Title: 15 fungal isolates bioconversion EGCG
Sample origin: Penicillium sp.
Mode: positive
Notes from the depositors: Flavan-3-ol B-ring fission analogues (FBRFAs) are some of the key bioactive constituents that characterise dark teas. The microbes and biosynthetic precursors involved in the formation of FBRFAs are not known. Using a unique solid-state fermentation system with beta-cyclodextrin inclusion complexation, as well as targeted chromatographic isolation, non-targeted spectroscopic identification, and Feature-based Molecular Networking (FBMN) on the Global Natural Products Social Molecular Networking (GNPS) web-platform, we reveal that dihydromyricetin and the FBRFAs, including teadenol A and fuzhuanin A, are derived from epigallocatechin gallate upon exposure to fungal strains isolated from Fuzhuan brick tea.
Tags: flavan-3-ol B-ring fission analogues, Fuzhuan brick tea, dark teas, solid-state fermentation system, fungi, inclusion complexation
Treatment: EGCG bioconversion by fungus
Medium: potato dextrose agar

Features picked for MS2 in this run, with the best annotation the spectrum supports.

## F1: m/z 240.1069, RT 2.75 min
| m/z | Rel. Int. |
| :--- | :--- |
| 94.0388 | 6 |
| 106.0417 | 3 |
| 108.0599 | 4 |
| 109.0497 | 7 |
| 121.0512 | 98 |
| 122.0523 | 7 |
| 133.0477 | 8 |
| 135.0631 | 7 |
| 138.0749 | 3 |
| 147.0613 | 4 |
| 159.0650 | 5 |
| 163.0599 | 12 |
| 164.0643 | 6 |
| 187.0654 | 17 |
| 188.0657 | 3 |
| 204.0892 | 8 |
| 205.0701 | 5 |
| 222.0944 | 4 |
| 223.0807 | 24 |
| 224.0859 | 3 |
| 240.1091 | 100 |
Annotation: Ion C9H14N5O3+, likely [M+H]+ of C9H13N5O3; structure open. Likely class: Imidazopyrimidines. (p = 0.95).
Peak assignments: 94.0388 C4H4N3+; 109.0497 C4H5N4+; 121.0512 C5H5N4+; 204.0892 C9H10N5O+; 223.0807 C9H11N4O3+; 240.1091 C9H14N5O3+ precursor

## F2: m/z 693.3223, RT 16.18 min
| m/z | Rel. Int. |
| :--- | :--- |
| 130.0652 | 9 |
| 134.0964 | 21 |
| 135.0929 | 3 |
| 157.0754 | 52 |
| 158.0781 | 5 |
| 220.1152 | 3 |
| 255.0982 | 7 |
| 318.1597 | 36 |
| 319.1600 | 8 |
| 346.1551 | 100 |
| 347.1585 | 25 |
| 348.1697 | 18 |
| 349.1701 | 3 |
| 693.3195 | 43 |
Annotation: Ion formula C42H41N6O4+; adduct and structure open. Likely class: Indoles and derivatives. (p = 0.95).
Peak assignments: 130.0652 C9H8N+; 134.0964 C9H12N+; 157.0754 C10H9N2+; 255.0982 C12H11N6O+; 693.3195 C42H41N6O4+ precursor

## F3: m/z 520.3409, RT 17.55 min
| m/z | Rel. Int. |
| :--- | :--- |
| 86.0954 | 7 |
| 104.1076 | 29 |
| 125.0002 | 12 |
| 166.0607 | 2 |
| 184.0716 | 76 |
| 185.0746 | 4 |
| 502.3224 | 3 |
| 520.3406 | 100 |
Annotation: Fragments are those of a lysophosphatidylcholine. Mass fits LPC 18:2, C26H50NO7P, as [M+H]+.
Peak assignments: 86.0954 C5H12N+; 104.1076 C5H14NO+; 125.0002 C2H6O4P+; 184.0716 C5H15NO4P+; 520.3406 C26H51NO7P+ precursor

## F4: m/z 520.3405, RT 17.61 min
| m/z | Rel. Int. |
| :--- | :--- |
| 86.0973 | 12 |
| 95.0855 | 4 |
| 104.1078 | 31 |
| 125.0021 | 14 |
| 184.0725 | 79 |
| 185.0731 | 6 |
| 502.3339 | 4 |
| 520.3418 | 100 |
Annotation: Lipid: LPC 18:2 (C26H50NO7P, [M+H]+).
Peak assignments: 86.0973 C5H12N+; 95.0855 C7H11+; 104.1078 C5H14NO+; 184.0725 C5H15NO4P+; 502.3339 C26H49NO6P+; 520.3418 C26H51NO7P+ precursor

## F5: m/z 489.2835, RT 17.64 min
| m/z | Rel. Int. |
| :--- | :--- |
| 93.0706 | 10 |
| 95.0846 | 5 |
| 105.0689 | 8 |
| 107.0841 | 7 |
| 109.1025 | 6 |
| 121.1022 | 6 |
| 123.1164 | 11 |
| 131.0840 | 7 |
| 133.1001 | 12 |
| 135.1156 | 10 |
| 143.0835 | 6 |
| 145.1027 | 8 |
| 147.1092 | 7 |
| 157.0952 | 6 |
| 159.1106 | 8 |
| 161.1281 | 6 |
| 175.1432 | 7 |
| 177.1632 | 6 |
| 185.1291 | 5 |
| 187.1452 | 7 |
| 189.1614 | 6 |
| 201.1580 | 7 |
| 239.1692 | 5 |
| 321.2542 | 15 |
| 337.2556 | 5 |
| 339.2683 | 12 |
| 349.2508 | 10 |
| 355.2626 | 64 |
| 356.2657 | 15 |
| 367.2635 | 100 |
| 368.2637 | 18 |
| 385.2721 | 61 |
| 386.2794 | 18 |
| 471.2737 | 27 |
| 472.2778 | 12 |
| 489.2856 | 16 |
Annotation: Ion formula C28H41O7+; adduct and structure open. (p = 0.93).
Peak assignments: 93.0706 C7H9+; 95.0846 C7H11+; 105.0689 C8H9+; 107.0841 C8H11+; 109.1025 C8H13+; 121.1022 C9H13+; 123.1164 C9H15+; 133.1001 C10H13+; 135.1156 C10H15+; 145.1027 C11H13+; 177.1632 C13H21+; 339.2683 C24H35O+; 349.2508 C25H33O+; 355.2626 C24H35O2+; 367.2635 C25H35O2+; 385.2721 C25H37O3+; 471.2737 C28H39O6+; 489.2856 C28H41O7+ precursor
